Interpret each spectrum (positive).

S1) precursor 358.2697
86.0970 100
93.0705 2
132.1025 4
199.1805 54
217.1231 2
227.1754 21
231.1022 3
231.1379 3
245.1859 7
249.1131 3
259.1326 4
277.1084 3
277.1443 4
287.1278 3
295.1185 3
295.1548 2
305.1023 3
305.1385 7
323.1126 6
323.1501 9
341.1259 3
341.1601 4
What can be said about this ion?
Likely formula C18H35N3O4 ([M+H]+, ion C18H36N3O4+). Eluted at 311 s.
Peaks: 86.0970: C5H12N+; 199.1805: C11H23N2O+; 227.1754: C12H23N2O2+; 245.1859: C12H25N2O3+

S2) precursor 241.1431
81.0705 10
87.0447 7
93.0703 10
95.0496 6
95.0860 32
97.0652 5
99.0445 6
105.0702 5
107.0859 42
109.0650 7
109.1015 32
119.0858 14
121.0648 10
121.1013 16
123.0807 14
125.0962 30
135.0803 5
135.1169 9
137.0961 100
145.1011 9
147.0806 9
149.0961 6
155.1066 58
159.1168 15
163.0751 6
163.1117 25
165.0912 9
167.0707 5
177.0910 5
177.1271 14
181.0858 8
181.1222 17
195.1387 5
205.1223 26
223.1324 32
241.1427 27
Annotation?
Likely formula C13H20O4 ([M+H]+, ion C13H21O4+). Eluted at 312 s.
Peaks: 81.0705: C6H9+; 87.0447: C4H7O2+; 93.0703: C7H9+; 95.0496: C6H7O+; 95.0860: C7H11+; 97.0652: C6H9O+; 99.0445: C5H7O2+; 105.0702: C8H9+; 107.0859: C8H11+; 109.0650: C7H9O+; 109.1015: C8H13+; 119.0858: C9H11+; 121.0648: C8H9O+; 121.1013: C9H13+; 123.0807: C8H11O+; 125.0962: C8H13O+; 135.0803: C9H11O+; 135.1169: C10H15+; 137.0961: C9H13O+; 145.1011: C11H13+ (C2H8O4 lost); 147.0806: C10H11O+ (C3H10O3 lost); 149.0961: C10H13O+ (C3H8O3 lost); 155.1066: C9H15O2+ (C4H6O2 lost); 159.1168: C12H15+ (CH6O4 lost); 163.0751: C10H11O2+ (C3H10O2 lost); 163.1117: C11H15O+ (C2H6O3 lost); 165.0912: C10H13O2+ (C3H8O2 lost); 167.0707: C9H11O3+ (C4H10O lost); 177.0910: C11H13O2+ (C2H8O2 lost); 177.1271: C12H17O+ (CH2O2 + H2O lost); 181.0858: C10H13O3+ (C3H8O lost); 181.1222: C11H17O2+ (C2H4O2 lost); 195.1387: C12H19O2+ (CH2O2 lost); 205.1223: C13H17O2+ (2 H2O lost); 223.1324: C13H19O3+ (H2O lost); 241.1427: C13H21O4+ (precursor)

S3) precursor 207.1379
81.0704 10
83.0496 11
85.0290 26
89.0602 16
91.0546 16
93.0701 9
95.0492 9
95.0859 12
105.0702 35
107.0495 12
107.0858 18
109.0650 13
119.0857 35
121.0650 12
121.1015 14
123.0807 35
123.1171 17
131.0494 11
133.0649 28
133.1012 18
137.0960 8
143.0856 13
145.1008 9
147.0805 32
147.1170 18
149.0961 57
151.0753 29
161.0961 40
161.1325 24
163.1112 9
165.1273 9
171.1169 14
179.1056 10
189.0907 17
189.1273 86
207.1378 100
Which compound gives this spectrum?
Composition C13H19O2+; not identified further. Eluted at 314 s.
Peaks: 81.0704: C6H9+; 83.0496: C5H7O+; 85.0290: C4H5O2+; 91.0546: C7H7+; 93.0701: C7H9+; 95.0492: C6H7O+; 95.0859: C7H11+; 105.0702: C8H9+; 107.0495: C7H7O+; 107.0858: C8H11+; 109.0650: C7H9O+ (C6H10O lost); 119.0857: C9H11+ (C4H8O2 lost); 121.0650: C8H9O+ (C5H10O lost); 121.1015: C9H13+ (C4H6O2 lost); 123.0807: C8H11O+ (C5H8O lost); 123.1171: C9H15+ (C4H4O2 lost); 133.0649: C9H9O+ (C4H10O lost); 133.1012: C10H13+ (C3H6O2 lost); 137.0960: C9H13O+ (C4H6O lost); 143.0856: C11H11+ (C2H8O2 lost); 145.1008: C11H13+ (C2H6O2 lost); 147.0805: C10H11O+ (C3H8O lost); 147.1170: C11H15+ (C2H4O2 lost); 149.0961: C10H13O+ (C3H6O lost); 151.0753: C9H11O2+ (C4H8 lost); 161.0961: C11H13O+ (C2H6O lost); 161.1325: C12H17+ (CH2O2 lost); 163.1112: C11H15O+ (C2H4O lost); 165.1273: C11H17O+ (C2H2O lost); 171.1169: C13H15+ (2 H2O lost); 189.1273: C13H17O+ (H2O lost); 207.1378: C13H19O2+ (precursor)

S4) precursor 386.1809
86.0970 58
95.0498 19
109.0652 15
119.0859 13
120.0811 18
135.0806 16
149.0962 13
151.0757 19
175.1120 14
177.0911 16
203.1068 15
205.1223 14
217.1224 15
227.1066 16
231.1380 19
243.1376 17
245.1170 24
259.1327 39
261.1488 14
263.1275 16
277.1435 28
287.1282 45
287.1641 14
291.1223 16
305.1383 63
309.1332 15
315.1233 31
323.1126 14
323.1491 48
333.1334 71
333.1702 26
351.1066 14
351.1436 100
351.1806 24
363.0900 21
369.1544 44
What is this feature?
Composition C18H28NO8+; not identified further. Eluted at 315 s.
Peaks: 95.0498: C6H7O+; 109.0652: C7H9O+; 119.0859: C9H11+; 135.0806: C9H11O+; 149.0962: C10H13O+; 151.0757: C9H11O2+; 175.1120: C12H15O+; 177.0911: C11H13O2+; 203.1068: C13H15O2+; 205.1223: C13H17O2+; 217.1224: C14H17O2+; 227.1066: C15H15O2+; 231.1380: C15H19O2+; 243.1376: C16H19O2+; 245.1170: C15H17O3+; 259.1327: C16H19O3+; 261.1488: C16H21O3+; 263.1275: C15H19O4+; 277.1435: C16H21O4+; 287.1282: C17H19O4+ (CH9NO4 lost); 291.1223: C16H19O5+ (C2H9NO3 lost); 305.1383: C17H21O5+ (CH7NO3 lost); 309.1332: C16H21O6+ (C2H7NO2 lost); 315.1233: C18H19O5+ (H9NO3 lost); 323.1126: C16H19O7+ (C2H9NO lost); 323.1491: C17H23O6+ (CH5NO2 lost); 333.1334: C18H21O6+ (2 H2O + NH3 lost); 351.1436: C18H23O7+ (H2O + NH3 lost); 369.1544: C18H25O8+ (NH3 lost)

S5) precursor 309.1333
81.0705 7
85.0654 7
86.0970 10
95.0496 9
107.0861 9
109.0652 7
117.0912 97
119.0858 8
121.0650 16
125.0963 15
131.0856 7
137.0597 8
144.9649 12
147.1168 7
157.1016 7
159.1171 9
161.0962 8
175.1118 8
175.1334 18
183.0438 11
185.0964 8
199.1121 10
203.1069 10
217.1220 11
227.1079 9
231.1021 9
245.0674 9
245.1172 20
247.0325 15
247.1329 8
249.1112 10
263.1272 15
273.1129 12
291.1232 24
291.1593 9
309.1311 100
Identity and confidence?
Not annotated. Eluted at 319 s.

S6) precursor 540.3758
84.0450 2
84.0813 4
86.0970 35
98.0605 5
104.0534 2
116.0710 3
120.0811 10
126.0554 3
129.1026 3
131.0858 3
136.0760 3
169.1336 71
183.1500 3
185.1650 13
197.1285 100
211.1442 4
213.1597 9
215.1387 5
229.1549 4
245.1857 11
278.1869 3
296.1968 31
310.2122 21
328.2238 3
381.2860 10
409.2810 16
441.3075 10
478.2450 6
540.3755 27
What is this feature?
Likely formula C27H49N5O6 ([M+H]+, ion C27H50N5O6+). Likely class: Polypeptides. Eluted at 320 s.
Peaks: 86.0970: C5H12N+; 98.0605: C5H8NO+; 120.0811: C8H10N+; 169.1336: C9H17N2O+; 185.1650: C10H21N2O+; 197.1285: C10H17N2O2+; 213.1597: C11H21N2O2+; 215.1387: C10H19N2O3+; 229.1549: C11H21N2O3+; 245.1857: C12H25N2O3+; 296.1968: C15H26N3O3+; 310.2122: C16H28N3O3+; 381.2860: C20H37N4O3+; 409.2810: C21H37N4O4+; 441.3075: C22H41N4O5+ (C5H9NO lost); 540.3755: C27H50N5O6+ (precursor)

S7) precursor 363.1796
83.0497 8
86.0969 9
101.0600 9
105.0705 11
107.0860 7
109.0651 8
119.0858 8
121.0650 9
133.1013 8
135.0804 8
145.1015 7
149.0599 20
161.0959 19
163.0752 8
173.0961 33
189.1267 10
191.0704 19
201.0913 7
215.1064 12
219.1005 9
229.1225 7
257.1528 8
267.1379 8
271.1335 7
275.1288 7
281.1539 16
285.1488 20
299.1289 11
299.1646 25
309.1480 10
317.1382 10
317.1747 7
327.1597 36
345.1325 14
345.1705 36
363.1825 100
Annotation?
Precursor ion composition C20H27O6+; no structure assigned. Eluted at 321 s.
Peaks: 83.0497: C5H7O+; 101.0600: C5H9O2+; 105.0705: C8H9+; 107.0860: C8H11+; 109.0651: C7H9O+; 119.0858: C9H11+; 121.0650: C8H9O+; 133.1013: C10H13+; 135.0804: C9H11O+; 145.1015: C11H13+; 149.0599: C9H9O2+; 161.0959: C11H13O+; 163.0752: C10H11O2+; 173.0961: C12H13O+; 189.1267: C13H17O+; 191.0704: C11H11O3+; 201.0913: C13H13O2+; 215.1064: C14H15O2+; 229.1225: C15H17O2+; 267.1379: C18H19O2+ (C2H8O4 lost); 271.1335: C17H19O3+ (C3H8O3 lost); 275.1288: C16H19O4+ (C4H8O2 lost); 281.1539: C19H21O2+ (CH6O4 lost); 285.1488: C18H21O3+ (C2H6O3 lost); 299.1289: C18H19O4+ (C2H8O2 lost); 299.1646: C19H23O3+ (CH2O2 + H2O lost); 309.1480: C20H21O3+ (3 H2O lost); 317.1382: C18H21O5+ (C2H6O lost); 317.1747: C19H25O4+ (CH2O2 lost); 327.1597: C20H23O4+ (2 H2O lost); 345.1705: C20H25O5+ (H2O lost); 363.1825: C20H27O6+ (precursor)

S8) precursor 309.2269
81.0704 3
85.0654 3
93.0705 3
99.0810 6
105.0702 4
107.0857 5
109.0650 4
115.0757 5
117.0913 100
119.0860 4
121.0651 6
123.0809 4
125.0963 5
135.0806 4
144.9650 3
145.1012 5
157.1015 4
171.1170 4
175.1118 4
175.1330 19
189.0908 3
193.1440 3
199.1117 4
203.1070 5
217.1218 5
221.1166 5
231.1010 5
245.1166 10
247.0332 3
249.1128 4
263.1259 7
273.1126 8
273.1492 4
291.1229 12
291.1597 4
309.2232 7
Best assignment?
Likely formula C15H32O6 ([M+H]+, ion C15H33O6+). Eluted at 321 s.
Peaks: 99.0810: C6H11O+; 107.0857: C8H11+; 115.0757: C6H11O2+; 117.0913: C6H13O2+; 121.0651: C8H9O+; 123.0809: C8H11O+; 125.0963: C8H13O+; 145.1012: C11H13+; 157.1015: C12H13+; 175.1330: C9H19O3+

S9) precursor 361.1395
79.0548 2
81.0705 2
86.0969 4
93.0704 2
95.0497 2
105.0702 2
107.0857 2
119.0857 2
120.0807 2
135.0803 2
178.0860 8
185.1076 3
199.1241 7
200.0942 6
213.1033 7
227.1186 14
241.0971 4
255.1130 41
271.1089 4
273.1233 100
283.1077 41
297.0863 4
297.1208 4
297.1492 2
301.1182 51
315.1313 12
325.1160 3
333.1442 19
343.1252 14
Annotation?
Likely formula C18H20N2O6 ([M+H]+, ion C18H21N2O6+). Eluted at 321 s.
Peaks: 86.0969: C5H12N+; 178.0860: C10H12NO2+; 199.1241: C13H15N2+; 213.1033: C13H13N2O+; 227.1186: C14H15N2O+; 241.0971: C14H13N2O2+; 255.1130: C15H15N2O2+; 271.1089: C15H15N2O3+ (C3H6O3 lost); 273.1233: C15H17N2O3+ (C3H4O3 lost); 283.1077: C16H15N2O3+ (C2H6O3 lost); 297.0863: C16H13N2O4+ (C2H8O2 lost); 301.1182: C16H17N2O4+ (C2H4O2 lost); 333.1442: C17H21N2O5+ (CO lost)
Ranked candidates for C18H20N2O6 [M+H]+: CC1=C(CCC(=O)O)C(=Cc2[nH]c(C=O)c(C)c2CCC(=O)O)NC1=O (in silico) (9%); Cc1c(-c2[nH]c(C=O)c(CCC(=O)O)c2C)[nH]c(C=O)c1CCC(=O)O (in silico) (3%); Cc1c(C=O)[nH]c(-c2[nH]c(C=O)c(C)c2CCC(=O)O)c1CCC(=O)O (in silico) (3%); not listed (85%)

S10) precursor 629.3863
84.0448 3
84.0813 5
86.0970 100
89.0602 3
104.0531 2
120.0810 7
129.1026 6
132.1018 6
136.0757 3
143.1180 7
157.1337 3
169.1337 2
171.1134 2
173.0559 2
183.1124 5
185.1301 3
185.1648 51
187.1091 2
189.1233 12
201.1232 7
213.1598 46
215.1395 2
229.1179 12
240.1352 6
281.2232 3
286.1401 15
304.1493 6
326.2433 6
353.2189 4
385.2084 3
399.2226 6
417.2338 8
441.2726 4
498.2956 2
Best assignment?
Likely formula C29H52N6O9 ([M+H]+, ion C29H53N6O9+). Likely class: Carboxylic acids and derivatives. Eluted at 323 s.
Peaks: 84.0813: C5H10N+; 86.0970: C5H12N+; 120.0810: C8H10N+; 129.1026: C6H13N2O+; 132.1018: C6H14NO2+; 143.1180: C7H15N2O+; 183.1124: C9H15N2O2+; 185.1648: C10H21N2O+; 189.1233: C8H17N2O3+; 201.1232: C9H17N2O3+; 213.1598: C11H21N2O2+; 229.1179: C10H17N2O4+; 240.1352: C11H18N3O3+; 286.1401: C12H20N3O5+; 326.2433: C17H32N3O3+; 353.2189: C17H29N4O4+; 417.2338: C18H33N4O7+

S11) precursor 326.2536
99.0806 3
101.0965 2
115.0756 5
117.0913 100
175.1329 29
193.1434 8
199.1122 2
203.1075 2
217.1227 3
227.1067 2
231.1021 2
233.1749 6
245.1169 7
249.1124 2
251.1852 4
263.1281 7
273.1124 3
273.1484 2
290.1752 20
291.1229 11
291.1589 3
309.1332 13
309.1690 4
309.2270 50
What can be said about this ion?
Likely formula C15H32O6 ([M+NH4]+, ion C15H36NO6+). Likely class: Organooxygen compounds. Eluted at 324 s.
Peaks: 115.0756: C6H11O2+; 117.0913: C6H13O2+; 175.1329: C9H19O3+; 193.1434: C9H21O4+; 233.1749: C12H25O4+ (C3H11NO2 lost); 251.1852: C12H27O5+ (C3H9NO lost); 309.2270: C15H33O6+ (NH3 lost)

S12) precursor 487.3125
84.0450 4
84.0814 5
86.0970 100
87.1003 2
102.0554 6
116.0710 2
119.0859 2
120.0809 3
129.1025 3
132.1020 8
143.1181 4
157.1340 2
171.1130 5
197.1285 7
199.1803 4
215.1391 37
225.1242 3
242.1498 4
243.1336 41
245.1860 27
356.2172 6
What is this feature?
Likely formula C23H42N4O7 ([M+H]+, ion C23H43N4O7+). Eluted at 324 s.
Peaks: 84.0814: C5H10N+; 86.0970: C5H12N+; 102.0554: C4H8NO2+; 132.1020: C6H14NO2+; 171.1130: C8H15N2O2+; 197.1285: C10H17N2O2+; 215.1391: C10H19N2O3+; 243.1336: C11H19N2O4+; 245.1860: C12H25N2O3+; 356.2172: C17H30N3O5+

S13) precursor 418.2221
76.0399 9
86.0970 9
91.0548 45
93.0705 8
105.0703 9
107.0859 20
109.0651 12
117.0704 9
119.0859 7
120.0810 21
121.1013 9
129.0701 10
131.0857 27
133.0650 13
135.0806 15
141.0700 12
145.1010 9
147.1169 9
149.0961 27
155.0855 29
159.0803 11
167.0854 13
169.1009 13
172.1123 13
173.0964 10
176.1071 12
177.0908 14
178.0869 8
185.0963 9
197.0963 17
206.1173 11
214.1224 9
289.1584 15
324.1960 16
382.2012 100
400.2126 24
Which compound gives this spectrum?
Composition C23H32NO6+; not identified further. Eluted at 325 s.
Peaks: 76.0399: C2H6NO2+; 86.0970: C5H12N+; 91.0548: C7H7+; 93.0705: C7H9+; 105.0703: C8H9+; 107.0859: C8H11+; 109.0651: C7H9O+; 117.0704: C9H9+; 119.0859: C9H11+; 120.0810: C8H10N+; 121.1013: C9H13+; 129.0701: C10H9+; 131.0857: C10H11+; 133.0650: C9H9O+; 135.0806: C9H11O+; 141.0700: C11H9+; 145.1010: C11H13+; 147.1169: C11H15+; 149.0961: C10H13O+; 155.0855: C12H11+; 159.0803: C11H11O+; 167.0854: C13H11+; 169.1009: C13H13+; 172.1123: C12H14N+; 173.0964: C12H13O+; 176.1071: C11H14NO+; 177.0908: C11H13O2+; 178.0869: C10H12NO2+; 185.0963: C13H13O+; 197.0963: C14H13O+; 206.1173: C12H16NO2+; 214.1224: C14H16NO+; 289.1584: C21H21O+; 324.1960: C21H26NO2+ (C2H6O4 lost); 382.2012: C23H28NO4+ (2 H2O lost); 400.2126: C23H30NO5+ (H2O lost)

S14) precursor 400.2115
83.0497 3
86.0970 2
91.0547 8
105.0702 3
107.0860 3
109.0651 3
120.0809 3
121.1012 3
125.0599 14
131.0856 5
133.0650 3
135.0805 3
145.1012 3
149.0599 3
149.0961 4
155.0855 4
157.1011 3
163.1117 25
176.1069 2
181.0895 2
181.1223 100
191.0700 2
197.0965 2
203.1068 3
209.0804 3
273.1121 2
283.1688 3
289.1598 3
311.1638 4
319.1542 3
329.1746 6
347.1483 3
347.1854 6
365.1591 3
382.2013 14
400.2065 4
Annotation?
Composition C23H30NO5+; not identified further. Eluted at 325 s.
Peaks: 91.0547: C7H7+; 125.0599: C7H9O2+; 131.0856: C10H11+; 149.0961: C10H13O+; 155.0855: C12H11+; 163.1117: C11H15O+; 181.1223: C11H17O2+; 311.1638: C20H23O3+ (C3H7NO2 lost); 329.1746: C20H25O4+ (C3H5NO lost); 347.1854: C20H27O5+ (C3H3N lost); 382.2013: C23H28NO4+ (H2O lost)

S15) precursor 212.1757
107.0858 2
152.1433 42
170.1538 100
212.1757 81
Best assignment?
Likely formula C11H21N3O ([M+H]+, ion C11H22N3O+). Eluted at 325 s.
Peaks: 152.1433: C10H18N+ (CH4N2O lost); 170.1538: C10H20NO+ (CH2N2 lost); 212.1757: C11H22N3O+ (precursor)

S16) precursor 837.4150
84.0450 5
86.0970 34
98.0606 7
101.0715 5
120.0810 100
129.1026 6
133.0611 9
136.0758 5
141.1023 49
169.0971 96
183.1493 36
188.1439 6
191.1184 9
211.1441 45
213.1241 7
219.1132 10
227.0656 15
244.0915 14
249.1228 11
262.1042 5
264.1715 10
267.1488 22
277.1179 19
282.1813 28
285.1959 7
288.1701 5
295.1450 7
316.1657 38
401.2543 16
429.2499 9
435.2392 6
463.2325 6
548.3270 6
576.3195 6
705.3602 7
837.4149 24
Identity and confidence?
Likely formula C41H56N8O11 ([M+H]+, ion C41H57N8O11+). Eluted at 327 s.
Peaks: 84.0450: C4H6NO+; 86.0970: C5H12N+; 98.0606: C5H8NO+; 101.0715: C4H9N2O+; 120.0810: C8H10N+; 129.1026: C6H13N2O+; 133.0611: C4H9N2O3+; 136.0758: C8H10NO+; 141.1023: C7H13N2O+; 169.0971: C8H13N2O2+; 183.1493: C10H19N2O+; 188.1439: C13H18N+; 191.1184: C11H15N2O+; 211.1441: C11H19N2O2+; 213.1241: C10H17N2O3+; 219.1132: C12H15N2O2+; 244.0915: C7H12N6O4+•; 249.1228: C13H17N2O3+; 264.1715: C14H22N3O2+; 267.1488: C17H19N2O+; 277.1179: C14H17N2O4+; 282.1813: C14H24N3O3+; 285.1959: C18H25N2O+; 288.1701: C16H22N3O2+; 295.1450: C18H19N2O2+; 316.1657: C17H22N3O3+; 463.2325: C25H35O8+; 837.4149: C41H57N8O11+ (precursor)

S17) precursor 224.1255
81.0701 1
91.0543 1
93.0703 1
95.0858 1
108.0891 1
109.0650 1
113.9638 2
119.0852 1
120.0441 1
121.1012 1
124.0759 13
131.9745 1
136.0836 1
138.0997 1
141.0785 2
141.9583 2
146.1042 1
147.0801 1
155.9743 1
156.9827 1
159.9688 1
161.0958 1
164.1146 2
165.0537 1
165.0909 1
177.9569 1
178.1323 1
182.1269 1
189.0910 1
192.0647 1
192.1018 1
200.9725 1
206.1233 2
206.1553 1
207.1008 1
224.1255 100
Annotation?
Likely formula C10H19NO3 ([M+Na]+, ion C10H19NNaO3+). Likely class: Fatty Acyls. Another ion of the same compound would help confirm this. Eluted at 328 s.
Peaks: 81.0701: C6H9+; 91.0543: C7H7+; 93.0703: C7H9+; 95.0858: C7H11+; 109.0650: C7H9O+; 119.0852: C9H11+; 121.1012: C9H13+; 124.0759: C7H10NO+; 147.0801: C10H11O+ (H8NNaO2 lost); 165.0909: C10H13O2+ (H6NNaO lost); 224.1255: C10H19NNaO3+ (precursor)

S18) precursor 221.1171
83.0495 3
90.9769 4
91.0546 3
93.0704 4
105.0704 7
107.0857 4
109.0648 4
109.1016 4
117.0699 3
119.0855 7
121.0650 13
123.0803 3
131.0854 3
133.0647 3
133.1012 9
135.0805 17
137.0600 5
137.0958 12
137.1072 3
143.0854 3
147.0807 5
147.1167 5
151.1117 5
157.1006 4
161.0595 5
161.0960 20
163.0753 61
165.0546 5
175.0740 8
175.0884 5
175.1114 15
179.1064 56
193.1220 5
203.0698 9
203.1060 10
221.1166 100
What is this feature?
Composition C13H17O3+; not identified further. Eluted at 329 s.
Peaks: 83.0495: C5H7O+; 91.0546: C7H7+; 93.0704: C7H9+; 105.0704: C8H9+; 107.0857: C8H11+; 109.0648: C7H9O+; 109.1016: C8H13+; 117.0699: C9H9+; 119.0855: C9H11+; 121.0650: C8H9O+; 123.0803: C8H11O+ (C5H6O2 lost); 131.0854: C10H11+ (C3H6O3 lost); 133.0647: C9H9O+ (C4H8O2 lost); 133.1012: C10H13+ (C3H4O3 lost); 135.0805: C9H11O+ (C4H6O2 lost); 137.0600: C8H9O2+ (C5H8O lost); 137.0958: C9H13O+ (C4H4O2 lost); 143.0854: C11H11+ (C2H6O3 lost); 147.0807: C10H11O+ (C3H6O2 lost); 147.1167: C11H15+ (C2H2O3 lost); 151.1117: C10H15O+ (C3H2O2 lost); 157.1006: C12H13+ (CH2O2 + H2O lost); 161.0595: C10H9O2+ (C3H8O lost); 161.0960: C11H13O+ (C2H4O2 lost); 163.0753: C10H11O2+ (C3H6O lost); 165.0546: C9H9O3+ (C4H8 lost); 175.1114: C12H15O+ (CH2O2 lost); 179.1064: C11H15O2+ (C2H2O lost); 193.1220: C12H17O2+ (CO lost); 203.1060: C13H15O2+ (H2O lost); 221.1166: C13H17O3+ (precursor)

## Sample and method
Source given for the study: environmental samples
Mass spectrometer: Q Exactive
Run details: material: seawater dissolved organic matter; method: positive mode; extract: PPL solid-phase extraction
Project: Environmental Metabolomics from California Redtide April/May 2020
Keywords: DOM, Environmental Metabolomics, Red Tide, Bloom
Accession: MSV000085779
